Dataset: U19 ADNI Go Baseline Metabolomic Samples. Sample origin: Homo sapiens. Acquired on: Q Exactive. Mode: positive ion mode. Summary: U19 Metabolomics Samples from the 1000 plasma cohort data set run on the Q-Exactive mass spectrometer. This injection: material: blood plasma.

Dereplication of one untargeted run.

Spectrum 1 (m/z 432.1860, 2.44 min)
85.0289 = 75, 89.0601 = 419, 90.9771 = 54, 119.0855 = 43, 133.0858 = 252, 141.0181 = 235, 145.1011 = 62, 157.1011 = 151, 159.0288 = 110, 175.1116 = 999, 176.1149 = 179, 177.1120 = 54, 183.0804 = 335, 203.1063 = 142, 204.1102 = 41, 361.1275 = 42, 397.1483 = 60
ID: Likely formula C19H26O10 ([M+NH4]+, ion C19H30NO10+). (p = 0.94).
Peaks:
- 85.0289: C4H5O2+
- 89.0601: C4H9O2+
- 119.0855: C9H11+
- 133.0858: C6H13O3+
- 141.0181: C6H5O4+
- 145.1011: C11H13+
- 157.1011: C12H13+
- 159.0288: C6H7O5+
- 175.1116: C12H15O+
- 177.1120: C8H17O4+
- 183.0804: C13H11O+
- 203.1063: C13H15O2+

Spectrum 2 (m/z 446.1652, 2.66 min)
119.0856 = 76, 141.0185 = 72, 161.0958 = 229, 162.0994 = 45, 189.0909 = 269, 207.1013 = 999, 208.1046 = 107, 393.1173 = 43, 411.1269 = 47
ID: Likely formula C19H24O11 ([M+NH4]+, ion C19H28NO11+). (p = 0.95).
Peaks:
- 119.0856: C9H11+
- 141.0185: C6H5O4+
- 161.0958: C11H13O+
- 189.0909: C12H13O2+
- 207.1013: C12H15O3+
- 393.1173: C19H21O9+ (loss of 2 H2O + NH3)

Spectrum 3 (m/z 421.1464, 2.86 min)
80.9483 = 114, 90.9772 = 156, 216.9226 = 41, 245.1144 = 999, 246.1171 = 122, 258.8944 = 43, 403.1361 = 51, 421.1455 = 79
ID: Likely formula C19H26O9 ([M+Na]+, ion C19H26NaO9+). (p = 0.93).
Peaks:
- 245.1144: C13H18NaO3+
- 403.1361: C19H24NaO8+ (loss of H2O)
- 421.1455: C19H26NaO9+ precursor

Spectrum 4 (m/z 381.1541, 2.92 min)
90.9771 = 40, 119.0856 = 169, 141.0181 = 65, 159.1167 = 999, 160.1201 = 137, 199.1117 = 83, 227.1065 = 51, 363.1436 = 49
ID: Composition C19H25O8+; not identified further. (p = 0.99).
Peaks:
- 119.0856: C9H11+
- 141.0181: C6H5O4+
- 159.1167: C12H15+
- 199.1117: C14H15O+
- 227.1065: C15H15O2+
- 363.1436: C19H23O7+ (loss of H2O)

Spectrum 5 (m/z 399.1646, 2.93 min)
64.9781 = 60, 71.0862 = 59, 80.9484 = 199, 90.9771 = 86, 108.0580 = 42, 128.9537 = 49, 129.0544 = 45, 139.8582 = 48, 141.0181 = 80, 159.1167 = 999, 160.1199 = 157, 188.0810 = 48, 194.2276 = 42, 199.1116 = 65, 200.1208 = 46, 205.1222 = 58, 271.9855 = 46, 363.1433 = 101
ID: Composition C19H27O9+; not identified further. Another ion of the same compound would help confirm this. (p = 0.92).
Peaks:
- 71.0862: C5H11+
- 129.0544: C6H9O3+
- 141.0181: C6H5O4+
- 159.1167: C12H15+
- 199.1116: C14H15O+
- 205.1222: C13H17O2+
- 363.1433: C19H23O7+ (loss of 2 H2O)

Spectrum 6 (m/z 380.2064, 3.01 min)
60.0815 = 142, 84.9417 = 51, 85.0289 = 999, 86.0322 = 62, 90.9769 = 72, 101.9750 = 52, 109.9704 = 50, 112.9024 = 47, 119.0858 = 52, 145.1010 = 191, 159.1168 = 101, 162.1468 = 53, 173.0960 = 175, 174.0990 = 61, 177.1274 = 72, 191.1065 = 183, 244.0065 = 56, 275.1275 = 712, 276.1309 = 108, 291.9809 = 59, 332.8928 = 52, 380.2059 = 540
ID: Likely formula C20H29NO6 ([M+H]+, ion C20H30NO6+). Class: Fatty Acyls. (p = 0.93).
Peaks:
- 60.0815: C3H10N+
- 85.0289: C4H5O2+
- 119.0858: C9H11+
- 145.1010: C11H13+
- 159.1168: C12H15+
- 173.0960: C12H13O+
- 177.1274: C12H17O+
- 191.1065: C12H15O2+
- 275.1275: C16H19O4+
- 380.2059: C20H30NO6+ precursor
Candidates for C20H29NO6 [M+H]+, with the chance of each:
- CC(Cc1ccc(C(C)C(=O)O)cc1)C(=O)OC(CC(=O)[O-])C[N+](C)(C)C (in silico), p=12%
- CC(Cc1ccc(C(C)C(=O)OC(CC(=O)[O-])C[N+](C)(C)C)cc1)C(=O)O (in silico), p=6%
- none of these, p=82%

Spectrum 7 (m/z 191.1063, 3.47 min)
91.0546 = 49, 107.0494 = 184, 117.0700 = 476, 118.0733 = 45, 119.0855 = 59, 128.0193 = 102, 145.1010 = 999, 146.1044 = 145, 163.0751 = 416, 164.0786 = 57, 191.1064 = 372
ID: Composition C12H15O2+; not identified further. (p = 1.00).
Peaks:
- 91.0546: C7H7+
- 107.0494: C7H7O+ (loss of C5H8O)
- 117.0700: C9H9+ (loss of C3H6O2)
- 119.0855: C9H11+ (loss of C3H4O2)
- 145.1010: C11H13+ (loss of CH2O2)
- 163.0751: C10H11O2+ (loss of C2H4)
- 191.1064: C12H15O2+ precursor

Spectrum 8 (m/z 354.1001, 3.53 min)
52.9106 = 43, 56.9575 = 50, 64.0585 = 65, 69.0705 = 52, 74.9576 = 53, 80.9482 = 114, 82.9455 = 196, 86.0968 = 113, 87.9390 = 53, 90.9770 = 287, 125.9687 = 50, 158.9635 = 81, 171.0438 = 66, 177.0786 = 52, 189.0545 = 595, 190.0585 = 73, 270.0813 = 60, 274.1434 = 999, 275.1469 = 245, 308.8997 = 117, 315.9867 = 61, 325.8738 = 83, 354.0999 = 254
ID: Likely formula C16H19NO6S ([M+H]+, ion C16H20NO6S+). (p = 0.96).
Peaks:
- 69.0705: C5H9+
- 86.0968: C5H12N+
- 171.0438: C11H7O2+
- 189.0545: C11H9O3+
- 274.1434: C16H20NO3+ (loss of SO3)
- 354.0999: C16H20NO6S+ precursor
Candidates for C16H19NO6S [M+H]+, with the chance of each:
- O=C(C=CC=Cc1ccc(O)c(OS(=O)(=O)O)c1)N1CCCCC1 (in silico), p=11%
- O=C(C=CC=Cc1ccc(OS(=O)(=O)O)c(O)c1)N1CCCCC1 (in silico), p=9%
- none of these, p=80%
